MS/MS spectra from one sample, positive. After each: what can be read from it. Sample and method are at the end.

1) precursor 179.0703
179.0701:100[C10H11O3+ precursor] 151.0757:97[C9H11O2+ (loss of CO)] 137.0602:26[C8H9O2+ (loss of C2H2O)] 161.0602:23[C10H9O2+ (loss of H2O)] 81.0343:13[C5H5O+ (loss of C5H6O2)] 109.0654:11[C7H9O+ (loss of C3H2O2)] 107.0134:10 133.0654:8[C9H9O+ (loss of CH2O2)] 69.0343:7[C4H5O+] 123.0810:6[C8H11O+ (loss of C2O2)] 55.0187:5[C3H3O+] 97.0291:5[C5H5O2+ (loss of C5H6O)] 99.0447:4[C5H7O2+ (loss of C5H4O)] 95.0861:4[C7H11+ (loss of C3O3)] 83.0135:4 119.0497:4 105.0705:4 95.0499:3 125.0239:2
Assignment: Ion formula C10H11O3+; adduct and structure open. Confidence 0.99. It comes off at 6.1 min.

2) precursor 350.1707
70.0659:100[C4H8N+] 217.1344:48[C13H17N2O+] 116.0712:41[C5H10NO2+] 207.1134:25[C11H15N2O2+] 350.1700:24[C17H24N3O5+ precursor] 218.0568:23[C10H8N3O3+] 136.0762:21[C8H10NO+] 130.0867:19[C6H12NO2+] 120.0814:14[C8H10N+] 333.1457:10[C17H21N2O5+ (loss of NH3)] 253.1181:10 279.1351:8[C14H19N2O4+ (loss of C3H5NO)] 245.1292:7[C14H17N2O2+] 332.1091:7 267.1345:7[C13H19N2O4+ (loss of C4H5NO)] 110.0715:7[C5H8N3+] 86.0972:7[C5H12N+] 255.1341:6[C12H19N2O4+ (loss of C5H5NO)] 332.1629:5[C17H22N3O4+ (loss of H2O)] 128.0710:5[C6H10NO2+] 156.0775:5[C6H10N3O2+] 141.1026:5[C7H13N2O+] 84.0815:4[C5H10N+] 235.1071:4 81.0342:4 72.0816:3 208.0971:3 304.1068:3
Assignment: Ion formula C17H24N3O5+; adduct and structure open. Confidence 1.00. It comes off at 6.1 min.

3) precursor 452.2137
213.1240:100[C10H17N2O3+] 70.0659:43[C4H8N+] 116.0712:10[C5H10NO2+] 452.2106:8[C20H30N5O7+ precursor] 84.0451:6[C4H6NO+] 129.0664:6[C5H9N2O2+] 110.0718:6[C5H8N3+] 240.0992:6[C10H14N3O4+] 309.1829:5[C16H25N2O4+] 86.0972:4 208.0959:3 209.0926:3 212.1037:3 434.1390:3 261.1604:3 156.0777:3 292.1314:3 72.0816:2 212.1291:2 350.1770:2 84.0814:2 266.0894:2
Assignment: Ion C20H30N5O7+, likely [M+H]+ of C20H29N5O7; structure open. Class: Polypeptides. Confidence 0.96. It comes off at 6.1 min.
Ranked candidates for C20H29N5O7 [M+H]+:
- 0.21 NC(=O)CCC(NC(=O)C1CCC(=O)N1)C(=O)N1CCCC1C(=O)N1CCCC1C(=O)O (in silico)
- 0.79 something else

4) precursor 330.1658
217.1190:100[C9H17N2O4+] 116.0712:65[C5H10NO2+] 70.0660:51[C4H8N+] 120.0660:46[C4H10NO3+] 86.0972:45[C5H12N+] 183.1135:36[C9H15N2O2+] 187.1447:26[C9H19N2O2+] 74.0608:19[C3H8NO+] 199.1082:17[C9H15N2O3+] 72.0816:14[C4H10N+] 187.1085:14[C8H15N2O3+] 102.0557:13[C4H8NO2+] 215.1399:10[C10H19N2O3+] 183.1496:9[C10H19N2O+] 142.1233:8[C8H16NO+] 195.1132:8[C10H15N2O2+] 312.1537:7 84.0451:7[C4H6NO+] 155.0904:7 97.0291:6[C5H5O2+] 312.1175:6 154.0867:6[C8H12NO2+] 211.1446:6[C11H19N2O2+] 169.0976:5[C8H13N2O2+] 136.0623:5 282.1549:5 227.1039:4[C10H15N2O4+] 181.0977:4[C9H13N2O2+]
Assignment: Ion C14H24N3O6+, likely [M+H]+ of C14H23N3O6; structure open. Confidence 0.98. It comes off at 6.1 min.

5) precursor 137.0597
137.0602:100[C8H9O2+ precursor] 95.0499:25[C6H7O+ (loss of C2H2O)] 81.0706:7[C6H9+ (loss of C2O2)] 79.0550:4[C6H7+ (loss of C2H2O2)] 91.0550:3[C7H7+ (loss of CH2O2)] 109.0764:3 109.0657:2[C7H9O+ (loss of CO)] 110.0609:2 119.0496:2[C8H7O+ (loss of H2O)] 109.0293:1[C6H5O2+ (loss of C2H4)] 79.0185:1 109.0529:1 67.0549:1 96.0533:1 53.0395:1 82.0656:1
Assignment: Ion formula C8H9O2+; adduct and structure open. Confidence 1.00. Co-elutes with scan 1, which gives this ion as a fragment: possibly formed in the source. It comes off at 6.1 min.

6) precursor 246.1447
121.0652:100[C8H9O+] 126.0554:54[C6H8NO2+] 86.0972:21[C5H12N+] 132.1023:13[C6H14NO2+] 108.0450:9[C6H6NO+] 70.0659:9[C4H8N+] 201.1238:7[C9H17N2O3+ (loss of CH3NO)] 87.0560:4 189.1237:4 115.0507:3 122.0688:3 72.0815:3 70.0295:2 174.1031:2 84.0815:2
Assignment: Ion C10H20N3O4+, likely [M+H]+ of C10H19N3O4; structure open. Confidence 0.97. It comes off at 6.2 min.

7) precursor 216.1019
121.0652:100[C8H9O+ (loss of C5H5NO)] 96.0450:29[C5H6NO+] 216.1024:23[C13H14NO2+ precursor] 122.0686:3 81.0342:2
Assignment: Ion formula C13H14NO2+; adduct and structure open. Confidence 0.91. It comes off at 6.1 min.

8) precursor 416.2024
245.1141:100[C10H17N2O5+] 144.1024:54[C7H14NO2+] 70.0660:46[C4H8N+] 128.0712:24[C6H10NO2+] 140.0712:20[C7H10NO2+] 112.0764:16[C6H10NO+] 416.2052:8[C18H30N3O8+ precursor] 86.0973:7[C5H12N+] 241.1555:6[C12H21N2O3+] 98.0606:5[C5H8NO+] 126.0555:5[C6H8NO2+] 398.1944:4[C18H28N3O7+ (loss of H2O)] 156.0774:4[C6H10N3O2+] 110.0719:4 72.0817:4 200.0925:4 257.1133:3 148.0611:3 116.0711:3 76.0402:3 227.1029:2 212.0920:2 84.0817:2 111.0447:2 84.0451:2
Assignment: Ion C18H30N3O8+, likely [M+H]+ of C18H29N3O8; structure open. Confidence 0.99. It comes off at 6.1 min.

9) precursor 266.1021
266.1024:100[C13H16NO5+ precursor] 178.0992:41[C11H14O2+•] 134.0969:18[C9H12N+] 105.0706:16[C8H9+] 96.0451:14[C5H6NO+] 248.1322:12 221.1292:9 175.0189:9 70.0660:8[C4H8N+] 248.0959:7 206.1284:5 86.0971:5[C5H12N+] 220.0967:5 231.0777:4 164.1074:4[C10H14NO+] 110.0607:4[C6H8NO+] 110.0717:3 108.0450:3[C6H6NO+] 86.0607:3[C4H8NO+] 90.0556:3[C3H8NO2+] 152.0708:3[C8H10NO2+] 189.0668:3 137.0601:3[C8H9O2+] 88.0401:3[C3H6NO2+] 220.0619:3[C11H10NO4+ (loss of C2H6O)] 152.0566:3[C4H10NO5+] 206.0822:2[C11H12NO3+ (loss of C2H4O2)] 224.0918:2[C11H14NO4+ (loss of C2H2O)]
Assignment: Ion formula probably C13H16NO5+. Confidence 0.89. It comes off at 6.1 min.

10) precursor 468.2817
270.1457:100[C12H20N3O4+] 173.0927:53[C7H13N2O3+] 70.0660:33[C4H8N+] 72.0816:8[C4H10N+] 171.1499:8[C9H19N2O+] 110.0719:8[C5H8N3+] 86.0972:5[C5H12N+] 199.1443:5[C10H19N2O2+] 116.0710:5[C5H10NO2+] 288.1230:4 450.1829:4 195.1129:4 84.0452:3 126.0559:3 156.0779:3 404.1517:3 84.0817:3 276.1451:3 274.1076:3 216.0662:3 306.1406:2 226.1192:2 258.1351:2 318.1555:2 97.0290:2
Assignment: Ion C22H38N5O6+, likely [M+H]+ of C22H37N5O6; structure open. Confidence 0.96. It comes off at 6.1 min.
Ranked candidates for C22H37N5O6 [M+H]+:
- 0.20 CC(C)C(N)C(=O)NC(C(=O)N1CCCC1C(=O)N1CCCC1C(=O)NCC(=O)O)C(C)C (in silico)
- 0.80 something else

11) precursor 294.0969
294.0974:100[C14H16NO6+ precursor] 248.0924:40[C13H14NO4+ (loss of CH2O2)] 276.0870:25[C14H14NO5+ (loss of H2O)] 70.0660:14[C4H8N+] 167.0583:13[C8H9NO3+•] 262.1309:12 276.1239:11 86.0972:8 110.0715:8 230.0820:8[C13H12NO3+ (loss of CH2O2 + H2O)] 138.0555:6[C7H8NO2+] 81.0344:6[C5H5O+] 144.0661:5[C6H10NO3+] 165.1033:5 84.0818:5[C5H10N+] 166.0503:5[C8H8NO3+] 72.0817:5[C4H10N+] 188.0717:4[C11H10NO2+] 84.0453:4[C4H6NO+] 249.1263:4 203.1073:4[C13H15O2+ (loss of CHNO4)] 178.1225:3[C11H16NO+] 258.0771:3[C14H12NO4+ (loss of 2 H2O)] 163.0395:3[C9H7O3+] 178.0856:3 277.1200:3 116.0708:3[C5H10NO2+] 179.1181:3
Assignment: Ion formula C14H16NO6+; adduct and structure open. Confidence 0.98. It comes off at 6.1 min.

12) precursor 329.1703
116.0712:100[C5H10NO2+] 86.0972:55[C5H12N+] 187.1447:49[C9H19N2O2+] 217.1189:29[C9H17N2O4+] 70.0660:22[C4H8N+] 215.1398:21[C10H19N2O3+] 197.1289:15[C10H17N2O2+] 142.1231:15[C8H16NO+] 154.0867:12[C8H12NO2+] 227.1035:7[C10H15N2O4+] 167.1185:7[C9H15N2O+] 281.1505:6[C14H21N2O4+ (loss of CH4O2)] 329.1708:5[C15H25N2O6+ precursor] 74.0608:5[C3H8NO+] 72.0816:5[C4H10N+] 169.1340:4[C9H17N2O+] 200.0714:4 120.0661:4 275.1408:4 311.1660:4 84.0816:3 152.1075:3 183.1134:3 73.0293:3 311.1270:3 312.1468:3 110.0719:3 122.0603:3
Assignment: Ion C15H25N2O6+, likely [M+H]+ of C15H24N2O6; structure open. Class: Carboxylic acids and derivatives. Confidence 0.86. It comes off at 6.1 min.

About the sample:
Source given for the study: cereal vinegar sediment (food)
MS platform: Q Exactive HF-X
Preparation in this study: 100 mg sediment extracted with 80% methanol containing 2-chlorophenylalanine, bead grinding, ultrasonication, centrifugation, 0.22 um filtration. Vanquish UHPLC, HSS T3 column, Q Exactive HF-X, positive mode, DDA HCD.
Run details: extract: 80% methanol; method: positive mode, HSS T3, Q Exactive HF-X; material: cereal vinegar sediment
Data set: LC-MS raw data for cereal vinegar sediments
